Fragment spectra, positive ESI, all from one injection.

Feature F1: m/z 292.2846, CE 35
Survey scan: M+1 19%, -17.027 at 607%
135.102|7 (C6H15O3+), 117.092|15 (C6H13O2+), 114.893|5, 85.102|42 (C6H13+), 71.086|44 (C5H11+), 59.049|100 (C3H7O+), 57.070|42 (C4H9+)
Annotation: Likely formula C16H34O3 ([M+NH4]+, ion C16H38NO3+). (p = 0.95). tR 21.6 min.

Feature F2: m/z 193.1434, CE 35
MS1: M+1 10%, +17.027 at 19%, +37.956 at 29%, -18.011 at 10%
110.894|4, 65.094|5, 59.049|100 (C3H7O+)
Annotation: Composition C9H21O4+; not identified further. (p = 0.96). tR 21.6 min.

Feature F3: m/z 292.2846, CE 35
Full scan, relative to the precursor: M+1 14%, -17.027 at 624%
135.102|10 (C6H15O3+), 117.092|15 (C6H13O2+), 85.102|37 (C6H13+), 71.086|45 (C5H11+), 59.050|100 (C3H7O+), 57.070|42 (C4H9+), 57.034|5 (C3H5O+)
Annotation: Likely formula C16H34O3 ([M+NH4]+, ion C16H38NO3+). (p = 0.95). tR 21.7 min.

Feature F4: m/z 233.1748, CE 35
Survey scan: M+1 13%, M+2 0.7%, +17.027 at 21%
218.948|23, 198.879|27, 81.070|26 (C6H9+), 78.877|23, 59.049|57 (C3H7O+), 57.034|100 (C3H5O+)
Annotation: Composition C12H25O4+; not identified further. (p = 0.98). tR 21.7 min.
Ranked candidates: C=CCOCC(C)OCC(C)OCC(C)O as [M+H]+, p=5%; Tetrapropylene glycol, CC(O)COC(C)COC(C)COC(C)CO as [M+H-H2O]+, p=5%; none of these, p=90%

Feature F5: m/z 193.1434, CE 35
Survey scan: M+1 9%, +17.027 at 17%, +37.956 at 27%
133.978|4, 84.954|4, 59.049|100 (C3H7O+)
Annotation: Composition C9H21O4+; not identified further. (p = 0.97). tR 21.7 min.

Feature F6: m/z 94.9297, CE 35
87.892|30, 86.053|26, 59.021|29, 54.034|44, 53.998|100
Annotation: Unassigned. tR 21.6 min.

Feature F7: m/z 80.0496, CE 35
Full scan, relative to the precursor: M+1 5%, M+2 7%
80.050|100 (C5H6N+ (precursor)), 71.950|1, 68.892|1, 60.889|1, 57.892|1, 53.039|8 (C4H5+)
Annotation: Composition C5H6N+; not identified further. (p = 1.00). tR 21.6 min.

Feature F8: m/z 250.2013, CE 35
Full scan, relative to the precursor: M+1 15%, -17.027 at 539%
180.969|5, 157.123|12 (C9H17O2+), 115.076|8 (C6H11O2+), 99.081|8 (C6H11O+), 81.070|6 (C6H9+), 78.079|5, 59.049|40 (C3H7O+), 57.034|100 (C3H5O+)
Annotation: Ion formula probably C12H28NO4+. (p = 0.67). tR 21.7 min.

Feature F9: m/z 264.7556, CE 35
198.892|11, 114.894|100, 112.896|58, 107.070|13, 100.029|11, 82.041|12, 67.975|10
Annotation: Unknown. tR 21.7 min.

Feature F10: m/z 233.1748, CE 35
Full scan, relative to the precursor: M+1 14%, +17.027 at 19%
149.952|21, 118.871|18, 81.070|24 (C6H9+), 59.050|100 (C3H7O+), 57.034|75 (C3H5O+)
Annotation: Composition C12H25O4+; not identified further. (p = 0.97). tR 21.6 min.
Ranked candidates: Tetrapropylene glycol, CC(O)COC(C)COC(C)COC(C)CO as [M+H-H2O]+, p=23%; CC(CO)OCC(C)OC1(O)CCCCC1 as [M+H]+, p=8%; C=CCOCC(C)OCC(C)OCC(C)O as [M+H]+, p=4%; CC(O)COCCCCCCCCC(=O)O as [M+H]+ (in silico), p=3%; none of these, p=62%

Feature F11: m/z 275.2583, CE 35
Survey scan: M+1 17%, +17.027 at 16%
117.091|8 (C6H13O2+), 85.102|52 (C6H13+), 71.086|70 (C5H11+), 69.070|5 (C5H9+), 59.049|100 (C3H7O+), 57.070|31 (C4H9+)
Annotation: Likely formula C16H34O3 ([M+H]+, ion C16H35O3+). (p = 0.99). tR 21.6 min.
Ranked candidates for C16H34O3 [M+H]+: 1-(1-decoxypropan-2-yloxy)propan-2-ol, CCCCCCCCCCOCC(C)OCC(C)O, p=11%; CC(C)CCCC(C)CCOCC(C)OCC(C)O (in silico), p=8%; none of these, p=81%

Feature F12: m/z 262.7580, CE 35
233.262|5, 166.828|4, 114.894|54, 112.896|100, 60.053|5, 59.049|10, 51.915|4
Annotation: Unknown. tR 21.6 min.

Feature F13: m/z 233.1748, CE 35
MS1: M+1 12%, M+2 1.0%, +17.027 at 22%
199.091|6, 91.109|6, 59.050|35 (C3H7O+), 57.034|100 (C3H5O+)
Annotation: Composition C12H25O4+; not identified further. (p = 0.97). tR 21.7 min.
Ranked candidates: CC=COC(C)COCC(C)OCC(C)O as [M+H]+ (in silico), p=5%; CC=COCC(C)OCC(C)OCC(C)O as [M+H]+, p=5%; Tetrapropylene glycol, CC(O)COC(C)COC(C)COC(C)CO as [M+H-H2O]+, p=5%; 3-[3-(3-prop-2-enoxypropoxy)propoxy]propan-1-ol, C=CCOCCCOCCCOCCCO as [M+H]+, p=4%; none of these, p=81%

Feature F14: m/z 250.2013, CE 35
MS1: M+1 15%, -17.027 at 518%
176.876|8, 157.123|14 (C9H17O2+), 117.137|5, 115.076|9 (C6H11O2+), 109.909|6, 99.081|8 (C6H11O+), 59.049|45 (C3H7O+), 57.034|100 (C3H5O+), 50.036|5
Annotation: Ion formula probably C12H28NO4+. (p = 0.67). tR 21.6 min.

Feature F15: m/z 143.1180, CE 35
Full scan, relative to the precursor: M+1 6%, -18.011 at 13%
143.118|100 (C7H15N2O+ (precursor)), 125.108|27 (C7H13N2+), 102.092|12 (C5H12NO+), 96.081|17 (C6H10N+), 84.081|21 (C5H10N+), 71.061|11 (C3H7N2+), 62.897|10, 59.061|14 (C2H7N2+)
Annotation: Composition C7H15N2O+; not identified further. (p = 1.00). tR 21.7 min.

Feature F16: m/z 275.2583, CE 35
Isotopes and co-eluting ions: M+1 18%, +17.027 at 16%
117.091|5 (C6H13O2+), 85.102|50 (C6H13+), 71.086|54 (C5H11+), 59.050|100 (C3H7O+), 57.070|32 (C4H9+)
Annotation: Likely formula C16H34O3 ([M+H]+, ion C16H35O3+). (p = 0.99). tR 21.7 min.
Ranked candidates for C16H34O3 [M+H]+: 1-(1-decoxypropan-2-yloxy)propan-2-ol, CCCCCCCCCCOCC(C)OCC(C)O, p=11%; CC(C)CCCC(C)CCOCC(C)OCC(C)O (in silico), p=8%; none of these, p=81%

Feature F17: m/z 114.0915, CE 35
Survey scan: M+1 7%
114.092|100 (C6H12NO+ (precursor)), 97.065|2 (C6H9O+), 96.081|8 (C6H10N+), 95.050|2, 79.055|16 (C6H7+), 78.032|1, 71.049|1 (C4H7O+), 69.070|13 (C5H9+), 68.050|2 (C4H6N+), 67.054|2 (C5H7+), 55.055|5 (C4H7+), 55.018|2 (C3H3O+), 51.013|1
Annotation: Composition C6H12NO+; not identified further. (p = 1.00). tR 21.6 min.

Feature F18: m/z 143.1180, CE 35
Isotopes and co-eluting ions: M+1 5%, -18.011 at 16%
143.118|100 (C7H15N2O+ (precursor)), 130.937|12, 125.107|38 (C7H13N2+), 114.905|10, 96.081|19 (C6H10N+), 84.081|25 (C5H10N+), 71.061|23 (C3H7N2+), 68.943|13
Annotation: Likely formula C7H14N2O ([M+H]+, ion C7H15N2O+). (p = 0.84). tR 21.7 min.

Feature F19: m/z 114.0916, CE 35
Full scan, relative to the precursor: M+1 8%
114.092|100 (C6H12NO+ (precursor)), 112.026|1, 97.065|3 (C6H9O+), 96.081|7 (C6H10N+), 95.049|1, 86.097|1 (C5H12N+), 81.058|1, 79.055|14 (C6H7+), 77.039|1, 72.081|2 (C4H10N+), 71.049|1 (C4H7O+), 69.070|11 (C5H9+), 68.050|2 (C4H6N+), 67.054|1 (C5H7+), 55.055|5 (C4H7+), 55.018|1 (C3H3O+)
Annotation: Composition C6H12NO+; not identified further. (p = 1.00). tR 21.7 min.

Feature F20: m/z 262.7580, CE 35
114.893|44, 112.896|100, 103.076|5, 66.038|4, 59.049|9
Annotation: Unassigned. tR 21.7 min.

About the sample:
Species: Vibrio cholerae
Mass spectrometer: Thermo Fusion Orbitrap
Method: hilic pos
Material: bacterial cells
Strain: N16961 background
Project: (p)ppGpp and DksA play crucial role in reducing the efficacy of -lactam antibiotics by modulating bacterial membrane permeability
